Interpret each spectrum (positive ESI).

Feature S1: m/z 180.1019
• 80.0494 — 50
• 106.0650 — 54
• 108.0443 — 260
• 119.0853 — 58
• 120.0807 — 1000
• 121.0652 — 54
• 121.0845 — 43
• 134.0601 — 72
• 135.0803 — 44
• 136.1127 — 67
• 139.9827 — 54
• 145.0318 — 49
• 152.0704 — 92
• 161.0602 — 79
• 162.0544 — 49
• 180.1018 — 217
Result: Ion C10H14NO2+, likely [M+H]+ of C10H13NO2; structure open. (p = 0.93). tR 1.3 min.
Chance of each structure for C10H13NO2 [M+H]+: N-[4-(2-hydroxyethyl)phenyl]acetamide, CC(=O)Nc1ccc(CCO)cc1, p=6%; Methyl l-phenylalaninate, COC(=O)C(N)Cc1ccccc1, p=4%; not listed, p=90%
Peak formulas, by exact mass: 80.0494 C5H6N+ loss of C5H8O2; 106.0650 C7H8N+ loss of C3H6O2; 108.0443 C6H6NO+ loss of C4H8O; 119.0853 C9H11+ loss of CH3NO2; 120.0807 C8H10N+ loss of C2H4O2; 121.0652 C8H9O+ loss of C2H5NO; 134.0601 C8H8NO+ loss of C2H6O; 135.0803 C9H11O+ loss of CH3NO; 136.1127 C9H14N+ loss of CO2; 152.0704 C8H10NO2+ loss of C2H4; 180.1018 C10H14NO2+ (precursor)

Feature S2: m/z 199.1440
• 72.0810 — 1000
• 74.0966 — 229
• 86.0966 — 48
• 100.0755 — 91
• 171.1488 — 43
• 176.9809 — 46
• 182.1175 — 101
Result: Ion formula C10H19N2O2+; adduct and structure open. (p = 1.00). tR 1.8 min.
Peak formulas, by exact mass: 72.0810 C4H10N+ loss of C6H9NO2; 74.0966 C4H12N+ loss of C6H7NO2; 86.0966 C5H12N+ loss of C5H7NO2; 100.0755 C5H10NO+ loss of C5H9NO; 171.1488 C9H19N2O+ loss of CO; 182.1175 C10H16NO2+ loss of NH3

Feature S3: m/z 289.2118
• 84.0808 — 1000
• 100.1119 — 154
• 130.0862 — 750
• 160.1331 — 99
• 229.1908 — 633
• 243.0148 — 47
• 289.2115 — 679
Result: Ion C14H29N2O4+, likely [M+H]+ of C14H28N2O4; structure open. Likely class: Carboxylic acids and derivatives. (p = 0.95). tR 1.1 min.
Peak formulas, by exact mass: 84.0808 C5H10N+; 100.1119 C6H14N+ loss of C8H15NO4; 130.0862 C6H12NO2+ loss of C8H17NO2; 160.1331 C8H18NO2+ loss of C6H11NO2; 229.1908 C12H25N2O2+ loss of C2H4O2; 289.2115 C14H29N2O4+ (precursor)

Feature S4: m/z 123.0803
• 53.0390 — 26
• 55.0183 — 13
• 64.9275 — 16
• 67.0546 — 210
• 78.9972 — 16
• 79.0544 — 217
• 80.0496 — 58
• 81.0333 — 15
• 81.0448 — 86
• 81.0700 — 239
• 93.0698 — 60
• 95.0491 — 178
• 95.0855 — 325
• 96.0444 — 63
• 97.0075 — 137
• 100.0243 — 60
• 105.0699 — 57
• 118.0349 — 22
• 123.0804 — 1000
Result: Ion formula C8H11O+; adduct and structure open. (p = 1.00). tR 1.5 min.
Peak formulas, by exact mass: 53.0390 C4H5+ loss of C4H6O; 55.0183 C3H3O+ loss of C5H8; 67.0546 C5H7+ loss of C3H4O; 79.0544 C6H7+ loss of C2H4O; 81.0333 C5H5O+ loss of C3H6; 81.0700 C6H9+ loss of C2H2O; 93.0698 C7H9+ loss of CH2O; 95.0491 C6H7O+ loss of C2H4; 95.0855 C7H11+ loss of CO; 105.0699 C8H9+ loss of H2O; 123.0804 C8H11O+ (precursor)

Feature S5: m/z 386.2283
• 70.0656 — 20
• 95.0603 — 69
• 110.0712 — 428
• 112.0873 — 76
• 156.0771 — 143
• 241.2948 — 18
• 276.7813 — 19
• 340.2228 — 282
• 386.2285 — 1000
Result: Best ion formula, uncertain: C18H32N3O6+. (p = 0.89). tR 1.7 min.
Peak formulas, by exact mass: 70.0656 C4H8N+; 95.0603 C5H7N2+; 110.0712 C5H8N3+; 112.0873 C5H10N3+; 156.0771 C6H10N3O2+; 340.2228 C17H30N3O4+ loss of CH2O2; 386.2285 C18H32N3O6+ (precursor)

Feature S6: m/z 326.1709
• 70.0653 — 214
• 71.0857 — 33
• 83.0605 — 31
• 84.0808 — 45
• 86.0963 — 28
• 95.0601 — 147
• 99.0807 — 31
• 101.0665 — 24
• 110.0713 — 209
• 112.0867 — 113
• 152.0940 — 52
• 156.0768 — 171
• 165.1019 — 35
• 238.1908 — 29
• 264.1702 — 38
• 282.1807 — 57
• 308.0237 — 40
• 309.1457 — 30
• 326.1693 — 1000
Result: Ion C15H24N3O5+, likely [M+H]+ of C15H23N3O5; structure open. Likely class: Carboxylic acids and derivatives. (p = 0.87). tR 1.3 min.
Chance of each structure for C15H23N3O5 [M+H]+: O=C(O)CCCCCCCC(=O)NC(Cc1cnc[nH]1)C(=O)O (in silico), p=18%; not listed, p=82%
Peak formulas, by exact mass: 70.0653 C4H8N+; 71.0857 C5H11+; 83.0605 C4H7N2+; 84.0808 C5H10N+; 86.0963 C5H12N+; 95.0601 C5H7N2+; 99.0807 C6H11O+; 110.0713 C5H8N3+; 112.0867 C5H10N3+; 152.0940 C8H12N2O+•; 156.0768 C6H10N3O2+ loss of C9H14O3; 165.1019 C9H13N2O+ loss of C6H11NO4; 238.1908 C13H24N3O+ loss of C2O4; 264.1702 C14H22N3O2+ loss of CH2O3; 282.1807 C14H24N3O3+ loss of CO2; 309.1457 C15H21N2O5+ loss of NH3; 326.1693 C15H24N3O5+ (precursor)

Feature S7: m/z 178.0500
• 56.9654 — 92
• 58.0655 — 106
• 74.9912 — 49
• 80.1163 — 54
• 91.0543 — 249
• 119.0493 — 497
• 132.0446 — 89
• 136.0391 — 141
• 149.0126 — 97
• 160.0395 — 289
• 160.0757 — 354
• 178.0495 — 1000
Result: Ion formula C9H8NO3+; adduct and structure open. (p = 0.99). tR 1.2 min.
Peak formulas, by exact mass: 91.0543 C7H7+ loss of C2HNO3; 119.0493 C8H7O+ loss of CHNO2; 132.0446 C8H6NO+ loss of CH2O2; 136.0391 C7H6NO2+ loss of C2H2O; 160.0395 C9H6NO2+ loss of H2O; 178.0495 C9H8NO3+ (precursor)

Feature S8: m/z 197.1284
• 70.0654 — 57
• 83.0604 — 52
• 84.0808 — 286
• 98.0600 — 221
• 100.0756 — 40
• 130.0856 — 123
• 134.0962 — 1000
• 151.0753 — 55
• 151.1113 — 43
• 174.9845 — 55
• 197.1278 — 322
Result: Ion formula C10H17N2O2+; adduct and structure open. Likely class: Carboxylic acids and derivatives. (p = 1.00). tR 1.4 min.
Peak formulas, by exact mass: 70.0654 C4H8N+ loss of C6H9NO2; 83.0604 C4H7N2+ loss of C6H10O2; 84.0808 C5H10N+ loss of C5H7NO2; 98.0600 C5H8NO+ loss of C5H9NO; 100.0756 C5H10NO+ loss of C5H7NO; 130.0856 C6H12NO2+ loss of C4H5N; 134.0962 C9H12N+ loss of CH5NO2; 151.0753 C9H11O2+ loss of CH6N2; 197.1278 C10H17N2O2+ (precursor)

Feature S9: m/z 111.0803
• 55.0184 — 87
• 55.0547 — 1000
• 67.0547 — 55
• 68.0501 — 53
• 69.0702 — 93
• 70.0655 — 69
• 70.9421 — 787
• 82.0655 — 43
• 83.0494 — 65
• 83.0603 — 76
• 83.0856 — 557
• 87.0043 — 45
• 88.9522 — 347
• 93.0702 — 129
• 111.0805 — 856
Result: Ion formula C7H11O+; adduct and structure open. (p = 1.00). tR 1.7 min.
Peak formulas, by exact mass: 55.0184 C3H3O+ loss of C4H8; 55.0547 C4H7+ loss of C3H4O; 67.0547 C5H7+ loss of C2H4O; 69.0702 C5H9+ loss of C2H2O; 83.0494 C5H7O+ loss of C2H4; 83.0856 C6H11+ loss of CO; 93.0702 C7H9+ loss of H2O; 111.0805 C7H11O+ (precursor)

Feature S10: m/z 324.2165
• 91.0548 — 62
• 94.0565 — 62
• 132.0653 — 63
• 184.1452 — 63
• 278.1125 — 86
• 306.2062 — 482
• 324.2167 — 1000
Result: Ion formula C18H30NO4+; adduct and structure open. (p = 0.96). tR 1.6 min.
Chance of each structure for C18H29NO4 [M+H]+: CCC(O)c1ccc(OCC(O)CN2CCCCC2)c(OC)c1, p=17%; not listed, p=83%
Peak formulas, by exact mass: 91.0548 C7H7+; 132.0653 C5H10NO3+ loss of C13H20O; 306.2062 C18H28NO3+ loss of H2O; 324.2167 C18H30NO4+ (precursor)

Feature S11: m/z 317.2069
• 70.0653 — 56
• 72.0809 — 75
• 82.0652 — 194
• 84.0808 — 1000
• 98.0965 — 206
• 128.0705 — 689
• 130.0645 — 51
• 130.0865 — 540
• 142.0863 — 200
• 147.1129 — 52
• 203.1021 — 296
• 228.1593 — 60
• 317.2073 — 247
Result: Ion C15H29N2O5+, likely [M+H]+ of C15H28N2O5; structure open. Likely class: Carboxylic acids and derivatives. (p = 0.88). tR 1.1 min.
Peak formulas, by exact mass: 70.0653 C4H8N+; 72.0809 C4H10N+; 82.0652 C5H8N+; 84.0808 C5H10N+; 98.0965 C6H12N+; 128.0705 C6H10NO2+ loss of C9H19NO3; 130.0645 C9H8N+ loss of C6H21NO5; 130.0865 C6H12NO2+ loss of C9H17NO3; 142.0863 C7H12NO2+ loss of C8H17NO3; 147.1129 C6H15N2O2+ loss of C9H14O3; 203.1021 C8H15N2O4+ loss of C7H14O; 228.1593 C12H22NO3+ loss of C3H7NO2; 317.2073 C15H29N2O5+ (precursor)

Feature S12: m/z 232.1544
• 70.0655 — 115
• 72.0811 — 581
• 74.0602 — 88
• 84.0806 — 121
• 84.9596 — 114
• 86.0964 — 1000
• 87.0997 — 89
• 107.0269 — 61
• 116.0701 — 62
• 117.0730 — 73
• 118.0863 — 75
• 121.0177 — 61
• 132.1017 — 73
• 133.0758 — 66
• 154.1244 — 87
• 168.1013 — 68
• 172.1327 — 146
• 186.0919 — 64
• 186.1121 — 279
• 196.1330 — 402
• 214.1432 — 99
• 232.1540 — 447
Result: Ion formula C11H22NO4+; adduct and structure open. (p = 1.00). tR 1.0 min.
Peak formulas, by exact mass: 70.0655 C4H8N+ loss of C7H14O4; 72.0811 C4H10N+ loss of C7H12O4; 74.0602 C3H8NO+ loss of C8H14O3; 84.0806 C5H10N+ loss of C6H12O4; 86.0964 C5H12N+ loss of C6H10O4; 116.0701 C5H10NO2+ loss of C6H12O2; 118.0863 C5H12NO2+ loss of C6H10O2; 132.1017 C6H14NO2+ loss of C5H8O2; 168.1013 C9H14NO2+ loss of C2H8O2; 172.1327 C9H18NO2+ loss of C2H4O2; 186.1121 C9H16NO3+ loss of C2H6O; 196.1330 C11H18NO2+ loss of 2 H2O; 214.1432 C11H20NO3+ loss of H2O; 232.1540 C11H22NO4+ (precursor)

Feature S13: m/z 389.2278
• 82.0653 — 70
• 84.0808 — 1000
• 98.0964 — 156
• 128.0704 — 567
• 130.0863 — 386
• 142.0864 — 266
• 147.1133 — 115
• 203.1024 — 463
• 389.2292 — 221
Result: Ion C18H33N2O7+, likely [M+H]+ of C18H32N2O7; structure open. Likely class: Carboxylic acids and derivatives. (p = 0.94). tR 1.8 min.
Peak formulas, by exact mass: 82.0653 C5H8N+; 84.0808 C5H10N+; 98.0964 C6H12N+; 128.0704 C6H10NO2+; 130.0863 C6H12NO2+; 142.0864 C7H12NO2+; 147.1133 C6H15N2O2+; 203.1024 C8H15N2O4+ loss of C10H18O3; 389.2292 C18H33N2O7+ (precursor)

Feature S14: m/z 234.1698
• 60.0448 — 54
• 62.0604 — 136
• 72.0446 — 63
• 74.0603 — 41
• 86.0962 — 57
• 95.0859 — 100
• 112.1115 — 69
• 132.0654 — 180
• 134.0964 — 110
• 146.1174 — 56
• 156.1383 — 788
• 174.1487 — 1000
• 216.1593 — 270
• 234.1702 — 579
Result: Ion C11H24NO4+, likely [M+H]+ of C11H23NO4; structure open. (p = 0.99). tR 1.9 min.
Chance of each structure for C11H23NO4 [M+H]+: CCCCCC(O)C(CC(=O)O)NCCO (in silico), p=10%; not listed, p=90%
Peak formulas, by exact mass: 60.0448 C2H6NO+ loss of C9H18O3; 62.0604 C2H8NO+ loss of C9H16O3; 72.0446 C3H6NO+ loss of C8H18O3; 74.0603 C3H8NO+ loss of C8H16O3; 86.0962 C5H12N+ loss of C6H12O4; 95.0859 C7H11+ loss of C4H13NO4; 112.1115 C7H14N+ loss of C4H10O4; 132.0654 C5H10NO3+ loss of C6H14O; 134.0964 C9H12N+ loss of C2H12O4; 146.1174 C7H16NO2+ loss of C4H8O2; 156.1383 C9H18NO+ loss of C2H6O3; 174.1487 C9H20NO2+ loss of C2H4O2; 216.1593 C11H22NO3+ loss of H2O; 234.1702 C11H24NO4+ (precursor)

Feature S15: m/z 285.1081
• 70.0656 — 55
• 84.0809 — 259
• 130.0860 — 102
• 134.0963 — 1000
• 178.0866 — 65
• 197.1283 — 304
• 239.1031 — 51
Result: Best formula C12H16N2O6 as [M+H]+; not identified further. tR 1.9 min.
Peak formulas, by exact mass: 70.0656 C4H8N+; 84.0809 C5H10N+; 130.0860 C6H12NO2+ loss of C6H5NO4; 134.0963 C9H12N+ loss of C3H5NO6; 178.0866 C10H12NO2+ loss of C2H5NO4; 197.1283 C10H17N2O2+ loss of C2O4; 239.1031 C11H15N2O4+ loss of CH2O2

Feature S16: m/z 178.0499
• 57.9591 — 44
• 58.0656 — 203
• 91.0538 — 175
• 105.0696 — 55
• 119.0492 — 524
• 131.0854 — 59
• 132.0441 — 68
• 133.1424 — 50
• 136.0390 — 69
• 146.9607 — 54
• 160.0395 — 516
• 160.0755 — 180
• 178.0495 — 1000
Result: Ion formula C9H8NO3+; adduct and structure open. (p = 0.99). tR 1.8 min.
Peak formulas, by exact mass: 91.0538 C7H7+ loss of C2HNO3; 119.0492 C8H7O+ loss of CHNO2; 132.0441 C8H6NO+ loss of CH2O2; 136.0390 C7H6NO2+ loss of C2H2O; 160.0395 C9H6NO2+ loss of H2O; 178.0495 C9H8NO3+ (precursor)

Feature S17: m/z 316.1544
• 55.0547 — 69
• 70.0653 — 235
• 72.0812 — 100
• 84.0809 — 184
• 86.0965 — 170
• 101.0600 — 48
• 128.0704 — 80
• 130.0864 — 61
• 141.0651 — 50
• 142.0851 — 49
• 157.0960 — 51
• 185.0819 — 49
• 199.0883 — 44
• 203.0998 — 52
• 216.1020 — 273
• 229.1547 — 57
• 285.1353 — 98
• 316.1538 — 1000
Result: Ion formula C18H22NO4+; adduct and structure open. (p = 0.95). tR 1.3 min.
Peak formulas, by exact mass: 55.0547 C4H7+; 70.0653 C4H8N+; 72.0812 C4H10N+; 84.0809 C5H10N+; 86.0965 C5H12N+; 101.0600 C5H9O2+; 128.0704 C6H10NO2+ loss of C12H12O2; 130.0864 C6H12NO2+ loss of C12H10O2; 216.1020 C13H14NO2+ loss of C5H8O2; 285.1353 C17H19NO3+•; 316.1538 C18H22NO4+ (precursor)

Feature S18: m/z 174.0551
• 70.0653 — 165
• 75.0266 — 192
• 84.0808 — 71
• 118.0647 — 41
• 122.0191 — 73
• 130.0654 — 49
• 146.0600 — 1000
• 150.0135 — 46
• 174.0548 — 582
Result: Ion formula C10H8NO2+; adduct and structure open. (p = 1.00). tR 1.2 min.
Peak formulas, by exact mass: 118.0647 C8H8N+ loss of C2O2; 130.0654 C9H8N+ loss of CO2; 146.0600 C9H8NO+ loss of CO; 174.0548 C10H8NO2+ (precursor)

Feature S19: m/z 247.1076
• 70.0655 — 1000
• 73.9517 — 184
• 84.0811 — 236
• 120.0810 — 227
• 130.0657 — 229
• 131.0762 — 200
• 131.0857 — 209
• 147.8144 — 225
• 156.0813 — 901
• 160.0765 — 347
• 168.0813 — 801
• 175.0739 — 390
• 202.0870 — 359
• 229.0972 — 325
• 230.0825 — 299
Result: Ion C13H15N2O3+, likely [M+H]+ of C13H14N2O3; structure open. (p = 0.93). tR 1.4 min.
Chance of each structure for C13H14N2O3 [M+H]+: O=C(O)C1Cc2c([nH]c3ccccc23)C(CO)N1, p=8%; CC(=O)C(=O)NCCc1c[nH]c2ccc(O)cc12 (in silico), p=7%; O=CN(CCc1c[nH]c2ccccc12)C(=O)CO (in silico), p=4%; not listed, p=81%
Peak formulas, by exact mass: 70.0655 C4H8N+ loss of C9H7NO3; 84.0811 C5H10N+ loss of C8H5NO3; 120.0810 C8H10N+ loss of C5H5NO3; 130.0657 C9H8N+ loss of C4H7NO3; 131.0857 C10H11+ loss of C3H4N2O3; 156.0813 C11H10N+ loss of C2H5NO3; 160.0765 C10H10NO+ loss of C3H5NO2; 168.0813 C12H10N+ loss of CH5NO3; 202.0870 C12H12NO2+ loss of CH3NO; 229.0972 C13H13N2O2+ loss of H2O

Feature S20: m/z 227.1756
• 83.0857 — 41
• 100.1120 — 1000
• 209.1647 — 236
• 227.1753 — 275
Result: Ion formula C12H23N2O2+; adduct and structure open. (p = 1.00). tR 1.2 min.
Peak formulas, by exact mass: 83.0857 C6H11+ loss of C6H12N2O2; 100.1120 C6H14N+ loss of C6H9NO2; 209.1647 C12H21N2O+ loss of H2O; 227.1753 C12H23N2O2+ (precursor)

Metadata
Organism: Mus musculus
MS platform: Q Exactive
Study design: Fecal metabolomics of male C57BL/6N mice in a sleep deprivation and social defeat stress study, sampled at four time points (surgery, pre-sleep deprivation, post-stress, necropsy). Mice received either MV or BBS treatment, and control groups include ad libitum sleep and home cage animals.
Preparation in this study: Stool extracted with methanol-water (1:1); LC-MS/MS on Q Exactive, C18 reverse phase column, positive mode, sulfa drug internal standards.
Sleep: ad libitum
Strain: C57BL/6N
Treatment: BBS (control)
Latitude and longitude as deposited: 42.06 N, 87.67 W
Time: pre sleep deprivation
Method: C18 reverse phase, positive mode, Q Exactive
Material: stool
Extract: methanol-water (1:1)
Project: ONR Primary - Stool
Keywords: sleep, GNPS, ONR, Stool, Metabolomics
